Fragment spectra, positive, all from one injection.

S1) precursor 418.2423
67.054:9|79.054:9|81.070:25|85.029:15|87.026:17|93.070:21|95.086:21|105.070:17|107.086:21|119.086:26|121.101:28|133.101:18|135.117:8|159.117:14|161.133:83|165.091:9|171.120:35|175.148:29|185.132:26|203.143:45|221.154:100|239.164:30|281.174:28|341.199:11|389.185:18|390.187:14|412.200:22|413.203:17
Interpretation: Peaks explained: 239.164 C14H23O3+, 221.154 C14H21O2+, 203.143 C14H19O+, 161.133 C12H17+. Likely formula C20H32O8 ([M+NH4]+, ion C20H36NO8+). (p = 0.99). Retention 319 s.

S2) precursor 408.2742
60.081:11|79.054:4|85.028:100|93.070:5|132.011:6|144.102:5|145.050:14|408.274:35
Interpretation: Fragments: 145.050 C6H9O4+, 144.102 C7H14NO2+, 93.070 C7H9+, 85.028 C4H5O2+, 79.054 C6H7+, 60.081 C3H10N+. Level 3: CAR 16:4;O | C23H37NO5 | [M+H]+. Retention 319 s.

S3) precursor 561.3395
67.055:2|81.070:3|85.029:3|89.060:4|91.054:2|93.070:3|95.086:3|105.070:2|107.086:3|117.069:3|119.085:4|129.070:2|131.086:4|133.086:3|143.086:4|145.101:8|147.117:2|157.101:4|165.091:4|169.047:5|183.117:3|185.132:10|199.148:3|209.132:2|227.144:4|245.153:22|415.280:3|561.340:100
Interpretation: Peaks explained: 245.153 C16H21O2+, 185.132 C14H17+. Likely formula C30H50O8 ([M+Na]+, ion C30H50NaO8+). (p = 0.92). Retention 320 s.

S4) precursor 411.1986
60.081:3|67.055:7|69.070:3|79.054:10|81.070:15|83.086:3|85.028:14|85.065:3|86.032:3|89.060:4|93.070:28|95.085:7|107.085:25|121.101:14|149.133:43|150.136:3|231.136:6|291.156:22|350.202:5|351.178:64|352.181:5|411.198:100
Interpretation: Main product ions: 351.178 C17H28NaO6+, 291.156 C15H24NaO4+, 149.133 C11H17+, 107.085 C8H11+, 93.070 C7H9+, 81.070 C6H9+. Likely formula C19H32O8 ([M+Na]+, ion C19H32NaO8+). Class: Carboxylic acids and derivatives. (p = 0.99). Retention 323 s.

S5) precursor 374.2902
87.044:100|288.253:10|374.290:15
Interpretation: Assigned ions: 288.253 C16H34NO3+, 87.044 C4H7O2+. Ion formula probably C20H40NO5+. (p = 0.70). Retention 324 s.

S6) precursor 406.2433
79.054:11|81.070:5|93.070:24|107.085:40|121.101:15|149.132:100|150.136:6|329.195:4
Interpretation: Main product ions: 149.132 C11H17+, 107.085 C8H11+. Likely formula C19H32O8 ([M+NH4]+, ion C19H36NO8+). Class: Carboxylic acids and derivatives. (p = 0.99). Retention 325 s.

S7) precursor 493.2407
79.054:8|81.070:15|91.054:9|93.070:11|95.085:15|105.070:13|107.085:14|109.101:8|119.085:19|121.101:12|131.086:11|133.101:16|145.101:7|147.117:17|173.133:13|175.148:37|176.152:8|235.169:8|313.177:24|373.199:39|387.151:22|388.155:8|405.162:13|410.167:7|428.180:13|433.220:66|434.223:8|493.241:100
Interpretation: Fragments: 433.220 C22H34NaO7+, 373.199 C20H30NaO5+, 313.177 C18H26NaO3+, 175.148 C13H19+. Likely formula C24H38O9 ([M+Na]+, ion C24H38NaO9+). (p = 0.91). Retention 328 s.

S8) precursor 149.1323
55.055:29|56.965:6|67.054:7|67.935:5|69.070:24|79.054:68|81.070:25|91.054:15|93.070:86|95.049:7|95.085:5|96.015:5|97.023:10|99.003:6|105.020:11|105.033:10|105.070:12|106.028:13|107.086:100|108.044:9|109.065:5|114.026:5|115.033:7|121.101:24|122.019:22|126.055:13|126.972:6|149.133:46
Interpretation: Ion formula C11H17+; adduct and structure open. (p = 1.00). Retention 329 s.

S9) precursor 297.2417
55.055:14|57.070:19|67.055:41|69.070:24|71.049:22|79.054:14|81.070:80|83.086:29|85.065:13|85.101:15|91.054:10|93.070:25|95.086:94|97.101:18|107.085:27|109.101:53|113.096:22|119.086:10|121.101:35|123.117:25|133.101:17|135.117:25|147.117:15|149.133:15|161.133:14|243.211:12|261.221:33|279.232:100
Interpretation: Peaks explained: 279.232 C18H31O2+, 95.086 C7H11+, 81.070 C6H9+. Ion formula C18H33O3+; adduct and structure open. (p = 1.00). Retention 330 s.

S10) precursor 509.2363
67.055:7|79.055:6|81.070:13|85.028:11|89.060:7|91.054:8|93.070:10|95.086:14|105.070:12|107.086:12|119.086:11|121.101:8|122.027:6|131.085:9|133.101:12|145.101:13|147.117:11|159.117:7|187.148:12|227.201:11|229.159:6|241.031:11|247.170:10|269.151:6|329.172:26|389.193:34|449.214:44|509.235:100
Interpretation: Peaks explained: 449.214 C22H34NaO8+, 389.193 C20H30NaO6+, 329.172 C18H26NaO4+, 145.101 C11H13+, 95.086 C7H11+, 81.070 C6H9+. Likely formula C24H38O10 ([M+Na]+, ion C24H38NaO10+). (p = 0.91). Retention 330 s.

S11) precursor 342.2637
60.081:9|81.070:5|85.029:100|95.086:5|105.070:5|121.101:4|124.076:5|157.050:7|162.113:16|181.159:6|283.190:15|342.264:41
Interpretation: CAR 12:1, C19H35NO4, [M+H]+; acylcarnitine by its class-specific fragments. Retention 330 s.

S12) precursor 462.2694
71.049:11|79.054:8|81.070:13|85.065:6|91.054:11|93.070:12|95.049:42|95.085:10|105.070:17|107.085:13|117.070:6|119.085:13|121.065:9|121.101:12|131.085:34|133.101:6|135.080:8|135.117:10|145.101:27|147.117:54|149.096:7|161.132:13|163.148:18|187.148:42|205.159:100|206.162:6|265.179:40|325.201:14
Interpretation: Likely formula C22H36O9 ([M+NH4]+, ion C22H40NO9+). Class: Carboxylic acids and derivatives. (p = 0.96). Retention 331 s.

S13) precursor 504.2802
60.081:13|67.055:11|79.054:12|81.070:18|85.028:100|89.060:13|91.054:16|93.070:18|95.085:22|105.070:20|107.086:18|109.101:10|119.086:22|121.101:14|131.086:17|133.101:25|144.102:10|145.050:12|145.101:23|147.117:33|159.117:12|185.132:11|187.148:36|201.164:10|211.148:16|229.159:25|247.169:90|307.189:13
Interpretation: Likely formula C24H38O10 ([M+NH4]+, ion C24H42NO10+). (p = 0.97). Retention 332 s.

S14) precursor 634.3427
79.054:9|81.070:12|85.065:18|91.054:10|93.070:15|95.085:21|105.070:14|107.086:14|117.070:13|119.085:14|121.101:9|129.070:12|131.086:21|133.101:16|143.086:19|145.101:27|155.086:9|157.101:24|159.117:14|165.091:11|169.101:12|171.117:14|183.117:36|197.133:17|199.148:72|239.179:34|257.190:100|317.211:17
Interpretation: Peaks explained: 257.190 C18H25O+, 199.148 C15H19+, 183.117 C14H15+. Likely formula C30H48O13 ([M+NH4]+, ion C30H52NO13+). (p = 0.98). Retention 334 s.

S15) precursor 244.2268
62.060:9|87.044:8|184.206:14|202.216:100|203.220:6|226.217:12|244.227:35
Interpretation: Peaks explained: 226.217 C14H28NO+, 202.216 C12H28NO+, 184.206 C12H26N+, 62.060 C2H8NO+. Likely formula C14H29NO2 ([M+H]+, ion C14H30NO2+). Class: Carboxylic acids and derivatives. (p = 0.99). Retention 334 s.
Ranked candidates for C14H29NO2 [M+H]+: CCCCCCCCCCN(CCO)C(C)=O (in silico): 21% | none of these: 79%

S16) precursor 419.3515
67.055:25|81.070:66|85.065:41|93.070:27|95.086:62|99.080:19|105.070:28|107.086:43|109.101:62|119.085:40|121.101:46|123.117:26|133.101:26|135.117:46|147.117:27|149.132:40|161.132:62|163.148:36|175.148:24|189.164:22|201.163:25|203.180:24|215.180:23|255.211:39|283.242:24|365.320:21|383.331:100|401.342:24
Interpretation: Fragment formulas: 383.331 C27H43O+, 161.132 C12H17+, 81.070 C6H9+. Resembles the [M+H]+ spectrum of Panaxadiol (CC1(C)CCCC(C)(C2CCC3(C)C2C(O)CC2C4(C)CCC(O)C(C)(C)C4CCC23C)O1, m/z 461.3989); the precursor differs by -C3H6. Formula C27H46O3, [M+H]+. The scaffold is a hypothesis. Retention 335 s.

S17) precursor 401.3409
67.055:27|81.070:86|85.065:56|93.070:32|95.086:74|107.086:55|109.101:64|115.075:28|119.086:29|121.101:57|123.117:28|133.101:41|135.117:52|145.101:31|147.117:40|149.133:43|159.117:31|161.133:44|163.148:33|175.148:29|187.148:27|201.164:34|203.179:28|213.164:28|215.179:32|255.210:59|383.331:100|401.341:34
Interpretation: Fragment formulas: 383.331 C27H43O+, 109.101 C8H13+, 95.086 C7H11+, 81.070 C6H9+. Ion formula C27H45O2+; adduct and structure open. (p = 1.00). Retention 336 s.

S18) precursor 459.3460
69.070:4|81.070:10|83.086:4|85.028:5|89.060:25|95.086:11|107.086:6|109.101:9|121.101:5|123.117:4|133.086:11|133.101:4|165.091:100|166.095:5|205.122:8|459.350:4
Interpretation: Fragment formulas: 165.091 C10H13O2+, 95.086 C7H11+, 81.070 C6H9+. Likely formula C29H46O4 ([M+H]+, ion C29H47O4+). Class: Prenol lipids. (p = 0.92). Retention 336 s.
Ranked candidates for C29H46O4 [M+H]+: CC(=CCCC(C)CCCC(C)CCCC1(C)CCc2c(C)c(O)c(C)c(C)c2O1)C(=O)O (in silico): 12% | Cc1c(C)c2c(c(C=O)c1O)CCC(C)(C(=O)CCC(C)CCCC(C)CCCC(C)C)O2: 3% | none of these: 85%

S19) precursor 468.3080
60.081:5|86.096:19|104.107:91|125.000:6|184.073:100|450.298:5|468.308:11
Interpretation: Lipid: LPC 14:0 (C22H46NO7P, [M+H]+). Retention 337 s.

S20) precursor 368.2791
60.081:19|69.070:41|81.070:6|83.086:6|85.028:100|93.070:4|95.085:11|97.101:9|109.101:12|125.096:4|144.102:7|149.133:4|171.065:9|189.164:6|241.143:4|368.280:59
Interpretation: Fragments: 109.101 C8H13+, 97.101 C7H13+, 95.085 C7H11+, 85.028 C4H5O2+, 69.070 C5H9+, 60.081 C3H10N+. acylcarnitine; CAR 14:2; C21H37NO4; [M+H]+. Retention 337 s.

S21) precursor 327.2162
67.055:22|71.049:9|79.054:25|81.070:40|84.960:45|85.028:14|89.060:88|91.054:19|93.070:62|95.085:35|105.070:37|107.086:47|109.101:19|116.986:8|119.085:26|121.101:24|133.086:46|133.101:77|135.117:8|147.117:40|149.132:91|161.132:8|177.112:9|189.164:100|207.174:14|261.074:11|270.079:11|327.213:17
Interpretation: Fragment formulas: 189.164 C14H21+, 149.132 C11H17+, 107.086 C8H11+, 93.070 C7H9+. Likely formula C18H30O5 ([M+H]+, ion C18H31O5+). Class: Prenol lipids. (p = 0.97). Retention 338 s.

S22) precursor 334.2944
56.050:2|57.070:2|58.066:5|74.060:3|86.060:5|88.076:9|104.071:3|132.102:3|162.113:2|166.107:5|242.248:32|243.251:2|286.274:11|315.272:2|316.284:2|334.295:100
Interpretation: Main product ions: 286.274 C17H36NO2+, 242.248 C15H32NO+. Ion formula C18H40NO4+; adduct and structure open. Class: Organonitrogen compounds. (p = 0.99). Retention 339 s.

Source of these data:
Organism or sample type: Homo sapiens
MS platform: Q Exactive
Study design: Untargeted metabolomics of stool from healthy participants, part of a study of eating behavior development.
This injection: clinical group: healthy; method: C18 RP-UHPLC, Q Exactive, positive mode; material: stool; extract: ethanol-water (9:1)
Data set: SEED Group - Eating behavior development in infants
Tags: Metabolomics
